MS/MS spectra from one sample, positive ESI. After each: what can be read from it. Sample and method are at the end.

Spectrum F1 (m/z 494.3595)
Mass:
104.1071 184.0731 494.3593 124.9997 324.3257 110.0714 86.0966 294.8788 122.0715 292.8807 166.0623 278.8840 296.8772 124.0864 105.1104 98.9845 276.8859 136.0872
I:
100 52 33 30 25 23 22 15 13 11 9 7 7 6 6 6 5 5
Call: [M+H]+ of LPC O-17:1, C25H52NO6P. RT 11.4 min.
Peak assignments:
  494.3593: C25H53NO6P+ precursor
  324.3257: C21H42NO+
  184.0731: C5H15NO4P+
  166.0623: C5H13NO3P+
  124.9997: C2H6O4P+
  104.1071: C5H14NO+
  98.9845: H4O4P+
  86.0966: C5H12N+

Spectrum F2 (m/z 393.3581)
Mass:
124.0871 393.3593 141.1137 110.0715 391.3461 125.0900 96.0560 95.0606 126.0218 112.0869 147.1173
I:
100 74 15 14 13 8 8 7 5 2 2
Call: C23H45N4O+; most likely C23H44N4O as [M+H]+. No structure assigned. RT 11.4 min.
Ranked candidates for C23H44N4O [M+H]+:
  CCCCCCCCCCCCCCCCC(=O)NCCCc1cnc(N)[nH]1 (in silico) (0.22)
  not listed (0.78)
Peak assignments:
  393.3593: C23H45N4O+ precursor
  141.1137: C6H13N4+
  124.0871: C6H10N3+
  110.0715: C5H8N3+
  96.0560: C4H6N3+
  95.0606: C5H7N2+

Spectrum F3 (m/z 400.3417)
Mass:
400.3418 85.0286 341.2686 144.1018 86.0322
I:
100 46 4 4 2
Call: Fragments are those of a acylcarnitine. Mass fits CAR 16:0, C23H45NO4, as [M+H]+. RT 11.5 min.
Peak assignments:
  400.3418: C23H46NO4+ precursor
  341.2686: C20H37O4+ (loss of C3H9N)
  144.1018: C7H14NO2+
  85.0286: C4H5O2+

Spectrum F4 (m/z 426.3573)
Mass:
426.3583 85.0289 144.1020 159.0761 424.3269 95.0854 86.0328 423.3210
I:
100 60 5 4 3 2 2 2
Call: The ion is C25H48NO4+. Likely class: Fatty Acyls. RT 11.8 min.
Peak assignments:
  426.3583: C25H48NO4+ precursor
  144.1020: C7H14NO2+
  85.0289: C4H5O2+

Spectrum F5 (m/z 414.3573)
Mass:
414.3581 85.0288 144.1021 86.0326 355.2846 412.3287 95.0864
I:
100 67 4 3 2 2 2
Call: [M+H]+ of CAR 17:0, C24H47NO4 (rule-based lipid annotation). RT 12.0 min.
Peak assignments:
  414.3581: C24H48NO4+ precursor
  144.1021: C7H14NO2+
  85.0288: C4H5O2+

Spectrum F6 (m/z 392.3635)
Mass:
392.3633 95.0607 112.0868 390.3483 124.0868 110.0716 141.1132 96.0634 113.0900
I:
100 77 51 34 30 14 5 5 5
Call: C24H46N3O+; most likely C24H45N3O as [M+H]+. No structure assigned. Likely class: Fatty Acyls. RT 12.5 min.
Peak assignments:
  392.3633: C24H46N3O+ precursor
  124.0868: C6H10N3+
  112.0868: C5H10N3+
  110.0716: C5H8N3+
  95.0607: C5H7N2+

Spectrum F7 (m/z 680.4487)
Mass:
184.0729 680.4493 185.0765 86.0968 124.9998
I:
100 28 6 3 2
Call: The ion is C34H67NO10P+. Likely class: Glycerophospholipids. RT 12.6 min.
Peak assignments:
  680.4493: C34H67NO10P+ precursor
  184.0729: C5H15NO4P+

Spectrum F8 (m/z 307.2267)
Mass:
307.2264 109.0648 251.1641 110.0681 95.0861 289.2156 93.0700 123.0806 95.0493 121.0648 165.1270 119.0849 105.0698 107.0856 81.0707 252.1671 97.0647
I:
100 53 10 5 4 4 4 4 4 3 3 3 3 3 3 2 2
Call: The ion is C19H31O3+. RT 12.8 min.
Peak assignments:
  307.2264: C19H31O3+ precursor
  289.2156: C19H29O2+ (loss of H2O)
  251.1641: C15H23O3+ (loss of C4H8)
  165.1270: C11H17O+
  123.0806: C8H11O+
  121.0648: C8H9O+
  119.0849: C9H11+
  109.0648: C7H9O+
  107.0856: C8H11+
  105.0698: C8H9+
  97.0647: C6H9O+
  95.0861: C7H11+
  95.0493: C6H7O+
  93.0700: C7H9+
  81.0707: C6H9+

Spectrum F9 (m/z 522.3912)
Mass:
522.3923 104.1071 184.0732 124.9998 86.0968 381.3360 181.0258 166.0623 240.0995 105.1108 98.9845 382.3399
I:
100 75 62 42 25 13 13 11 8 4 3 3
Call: [M+H]+ of LPC O-19:1, C27H56NO6P. RT 13.0 min.
Peak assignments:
  522.3923: C27H57NO6P+ precursor
  381.3360: C24H45O3+
  240.0995: C8H19NO5P+
  184.0732: C5H15NO4P+
  181.0258: C5H10O5P+
  166.0623: C5H13NO3P+
  124.9998: C2H6O4P+
  104.1071: C5H14NO+
  98.9845: H4O4P+
  86.0968: C5H12N+

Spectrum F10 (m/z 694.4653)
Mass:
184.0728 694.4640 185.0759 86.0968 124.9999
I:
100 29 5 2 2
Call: The ion is C35H69NO10P+. Likely class: Glycerophospholipids. RT 13.1 min.
Peak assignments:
  694.4640: C35H69NO10P+ precursor
  184.0728: C5H15NO4P+

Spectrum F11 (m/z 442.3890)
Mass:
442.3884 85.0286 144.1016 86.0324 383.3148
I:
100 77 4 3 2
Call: Level 3: CAR 19:0 | C26H51NO4 | [M+H]+. RT 13.5 min.
Peak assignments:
  442.3884: C26H52NO4+ precursor
  144.1016: C7H14NO2+
  85.0286: C4H5O2+

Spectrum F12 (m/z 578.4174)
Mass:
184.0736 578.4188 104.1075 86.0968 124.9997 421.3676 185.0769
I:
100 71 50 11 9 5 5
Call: Lipid: LPC 22:1 (C30H60NO7P, [M+H]+). RT 13.7 min.
Peak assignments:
  578.4188: C30H61NO7P+ precursor
  421.3676: C27H49O3+
  184.0736: C5H15NO4P+
  124.9997: C2H6O4P+
  104.1075: C5H14NO+
  86.0968: C5H12N+

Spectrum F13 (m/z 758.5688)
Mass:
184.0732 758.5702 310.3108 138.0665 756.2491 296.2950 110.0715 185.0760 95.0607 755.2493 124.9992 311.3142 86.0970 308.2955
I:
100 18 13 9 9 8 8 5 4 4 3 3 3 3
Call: Level 3: PC 34:2 | C42H80NO8P | [M+H]+. RT 13.8 min.
Peak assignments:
  758.5702: C42H81NO8P+ precursor
  310.3108: C20H40NO+
  296.2950: C19H38NO+
  184.0732: C5H15NO4P+

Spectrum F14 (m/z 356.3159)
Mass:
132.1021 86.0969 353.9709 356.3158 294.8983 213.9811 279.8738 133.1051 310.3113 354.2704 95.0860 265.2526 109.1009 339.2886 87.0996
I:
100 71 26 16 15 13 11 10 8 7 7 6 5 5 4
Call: C21H41NO3, [M+H]+: CCCCCCCCCCCCCCC(=O)NC(CC(C)C)C(=O)O or an isomer (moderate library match). Branching and double-bond position are not determined by this spectrum. RT 14.2 min.
Peak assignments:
  356.3158: C21H42NO3+ precursor
  132.1021: C6H14NO2+
  109.1009: C8H13+
  95.0860: C7H11+
  86.0969: C5H12N+

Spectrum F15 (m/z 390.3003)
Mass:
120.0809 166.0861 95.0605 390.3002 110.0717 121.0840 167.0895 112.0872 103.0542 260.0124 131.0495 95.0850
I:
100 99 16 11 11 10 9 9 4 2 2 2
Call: [M+H]+ of Phe-C15:0 (C24H39NO3); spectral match. CCCCCCCCCCCCCCC(=O)NC(Cc1ccccc1)C(=O)O The spectrum does not place double bonds or branches. RT 14.2 min.
Peak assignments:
  390.3002: C24H40NO3+ precursor
  166.0861: C9H12NO2+
  131.0495: C9H7O+
  120.0809: C8H10N+
  103.0542: C8H7+
  95.0850: C7H11+

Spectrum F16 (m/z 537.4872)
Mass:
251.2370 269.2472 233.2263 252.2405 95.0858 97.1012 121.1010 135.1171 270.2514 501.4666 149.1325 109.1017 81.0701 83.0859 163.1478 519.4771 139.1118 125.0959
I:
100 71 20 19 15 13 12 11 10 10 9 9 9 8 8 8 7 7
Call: The ion is C34H65O4+. Likely class: Fatty Acyls. RT 14.6 min.
Peak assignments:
  519.4771: C34H63O3+ (loss of H2O)
  501.4666: C34H61O2+ (loss of 2 H2O)
  269.2472: C17H33O2+
  251.2370: C17H31O+
  233.2263: C17H29+
  163.1478: C12H19+
  149.1325: C11H17+
  139.1118: C9H15O+
  135.1171: C10H15+
  125.0959: C8H13O+
  121.1010: C9H13+
  109.1017: C8H13+
  97.1012: C7H13+
  95.0858: C7H11+
  83.0859: C6H11+
  81.0701: C6H9+

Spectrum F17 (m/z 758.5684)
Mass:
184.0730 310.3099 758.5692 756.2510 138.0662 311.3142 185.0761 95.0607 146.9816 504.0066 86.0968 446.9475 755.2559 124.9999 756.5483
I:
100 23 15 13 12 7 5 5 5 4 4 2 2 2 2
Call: C42H81NO8P+; most likely C42H80NO8P as [M+H]+. No structure assigned. Likely class: Glycerophospholipids. RT 14.6 min.
Peak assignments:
  758.5692: C42H81NO8P+ precursor
  310.3099: C20H40NO+
  184.0730: C5H15NO4P+

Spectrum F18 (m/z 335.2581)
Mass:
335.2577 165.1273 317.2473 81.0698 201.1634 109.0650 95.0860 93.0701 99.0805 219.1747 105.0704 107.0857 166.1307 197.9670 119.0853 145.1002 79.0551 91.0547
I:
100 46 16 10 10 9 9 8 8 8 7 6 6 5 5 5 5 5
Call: The ion is C21H35O3+. RT 14.7 min.
Peak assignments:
  335.2577: C21H35O3+ precursor
  317.2473: C21H33O2+ (loss of H2O)
  219.1747: C15H23O+
  201.1634: C15H21+
  165.1273: C11H17O+
  119.0853: C9H11+
  109.0650: C7H9O+
  107.0857: C8H11+
  105.0704: C8H9+
  99.0805: C6H11O+
  95.0860: C7H11+
  93.0701: C7H9+
  91.0547: C7H7+
  81.0698: C6H9+
  79.0551: C6H7+

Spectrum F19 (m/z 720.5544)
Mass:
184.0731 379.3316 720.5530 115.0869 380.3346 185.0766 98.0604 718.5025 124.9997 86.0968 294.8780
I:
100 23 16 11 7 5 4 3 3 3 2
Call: PC 31:0, C39H78NO8P, [M+H]+; phosphatidylcholine by its class-specific fragments. RT 15.3 min.
Peak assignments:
  720.5530: C39H79NO8P+ precursor
  184.0731: C5H15NO4P+

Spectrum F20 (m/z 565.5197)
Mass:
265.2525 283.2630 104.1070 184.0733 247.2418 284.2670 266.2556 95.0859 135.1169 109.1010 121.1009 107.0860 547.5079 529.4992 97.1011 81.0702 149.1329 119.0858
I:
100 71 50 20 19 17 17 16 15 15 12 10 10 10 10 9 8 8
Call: The ion is C36H69O4+. RT 15.5 min.
Peak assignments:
  547.5079: C36H67O3+ (loss of H2O)
  529.4992: C36H65O2+ (loss of 2 H2O)
  283.2630: C18H35O2+
  265.2525: C18H33O+
  247.2418: C18H31+
  149.1329: C11H17+
  135.1169: C10H15+
  121.1009: C9H13+
  119.0858: C9H11+
  109.1010: C8H13+
  107.0860: C8H11+
  97.1011: C7H13+
  95.0859: C7H11+
  81.0702: C6H9+

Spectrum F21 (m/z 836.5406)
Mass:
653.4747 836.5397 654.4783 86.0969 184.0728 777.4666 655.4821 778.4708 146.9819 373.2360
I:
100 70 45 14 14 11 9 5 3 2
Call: C44H80NNaO10P+; most likely C44H80NO10P as [M+Na]+. No structure assigned. Likely class: Glycerophospholipids. RT 15.7 min.
Peak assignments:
  836.5397: C44H80NNaO10P+ precursor
  777.4666: C41H71NaO10P+ (loss of C3H9N)
  86.0969: C5H12N+

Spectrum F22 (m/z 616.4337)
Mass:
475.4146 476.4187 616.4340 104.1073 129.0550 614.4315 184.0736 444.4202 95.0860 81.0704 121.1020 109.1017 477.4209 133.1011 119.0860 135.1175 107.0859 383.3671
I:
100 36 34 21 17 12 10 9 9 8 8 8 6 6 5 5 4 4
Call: The ion is C33H63NO7P+. Likely class: Glycerophospholipids. RT 16.1 min.
Peak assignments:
  475.4146: C31H55O3+
  444.4202: C30H54NO+
  184.0736: C5H15NO4P+
  135.1175: C10H15+
  133.1011: C10H13+
  129.0550: C6H9O3+
  121.1020: C9H13+
  119.0860: C9H11+
  109.1017: C8H13+
  107.0859: C8H11+
  104.1073: C5H14NO+
  95.0860: C7H11+
  81.0704: C6H9+

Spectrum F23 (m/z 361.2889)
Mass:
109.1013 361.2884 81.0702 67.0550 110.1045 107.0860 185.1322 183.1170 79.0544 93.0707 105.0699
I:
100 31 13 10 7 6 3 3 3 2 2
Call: The ion is best explained as C27H37+. RT 16.4 min.
Peak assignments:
  361.2884: C27H37+ precursor
  109.1013: C8H13+
  107.0860: C8H11+
  81.0702: C6H9+
  67.0550: C5H7+

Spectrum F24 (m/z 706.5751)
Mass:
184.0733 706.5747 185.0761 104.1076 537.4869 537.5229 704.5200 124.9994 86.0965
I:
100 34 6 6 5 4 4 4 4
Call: Level 3: PC O-31:0 | C39H80NO7P | [M+H]+. Only the total of carbons and double bonds is known. RT 16.6 min.
Peak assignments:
  706.5747: C39H81NO7P+ precursor
  537.5229: C35H69O3+
  537.4869: C34H65O4+
  184.0733: C5H15NO4P+
  104.1076: C5H14NO+

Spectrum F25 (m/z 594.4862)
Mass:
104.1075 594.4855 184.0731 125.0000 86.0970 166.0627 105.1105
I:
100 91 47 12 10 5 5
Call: The ion is C32H69NO6P+. Likely class: Glycerophospholipids. RT 17.0 min.
Peak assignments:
  594.4855: C32H69NO6P+ precursor
  184.0731: C5H15NO4P+
  166.0627: C5H13NO3P+
  125.0000: C2H6O4P+
  104.1075: C5H14NO+
  86.0970: C5H12N+

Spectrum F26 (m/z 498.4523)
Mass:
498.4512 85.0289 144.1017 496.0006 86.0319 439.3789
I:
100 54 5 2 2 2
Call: [M+H]+ of CAR 23:0, C30H59NO4 (rule-based lipid annotation). RT 17.2 min.
Peak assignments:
  498.4512: C30H60NO4+ precursor
  144.1017: C7H14NO2+
  85.0289: C4H5O2+

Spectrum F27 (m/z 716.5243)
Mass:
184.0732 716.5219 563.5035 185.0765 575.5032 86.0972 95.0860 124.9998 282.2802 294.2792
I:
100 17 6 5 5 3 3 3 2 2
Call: The ion is C39H75NO8P+. Likely class: Glycerophospholipids. RT 17.5 min.
Peak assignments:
  716.5219: C39H75NO8P+ precursor
  575.5032: C37H67O4+
  563.5035: C36H67O4+
  184.0732: C5H15NO4P+

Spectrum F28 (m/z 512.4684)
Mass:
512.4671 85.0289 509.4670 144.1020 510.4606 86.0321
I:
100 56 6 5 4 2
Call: The ion is C31H62NO4+. Likely class: Fatty Acyls. RT 17.5 min.
Peak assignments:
  144.1020: C7H14NO2+
  85.0289: C4H5O2+

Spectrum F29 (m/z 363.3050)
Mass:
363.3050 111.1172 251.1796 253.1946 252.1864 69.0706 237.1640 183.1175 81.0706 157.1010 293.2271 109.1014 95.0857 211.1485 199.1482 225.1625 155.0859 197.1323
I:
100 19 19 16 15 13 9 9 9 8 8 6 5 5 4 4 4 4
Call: The ion is C27H39+. Likely class: Steroids and steroid derivatives. RT 17.6 min.
Peak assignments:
  363.3050: C27H39+ precursor
  293.2271: C22H29+ (loss of C5H10)
  253.1946: C19H25+
  252.1864: C19H24+•
  251.1796: C19H23+
  237.1640: C18H21+
  211.1485: C16H19+
  199.1482: C15H19+
  197.1323: C15H17+
  183.1175: C14H15+
  157.1010: C12H13+
  155.0859: C12H11+
  111.1172: C8H15+
  109.1014: C8H13+
  95.0857: C7H11+
  81.0706: C6H9+
  69.0706: C5H9+

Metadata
Organism: Verongula (sponge)
Study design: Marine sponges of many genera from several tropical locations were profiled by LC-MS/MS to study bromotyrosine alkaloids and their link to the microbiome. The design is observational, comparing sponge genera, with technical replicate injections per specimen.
Extract: dichloromethane-methanol (1:1)
Setting: Florida Keys
Method: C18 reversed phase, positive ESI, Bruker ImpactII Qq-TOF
Material: frozen sponge tissue
Title: Mass spec data for marine sponges of disparate phylogeny
Repository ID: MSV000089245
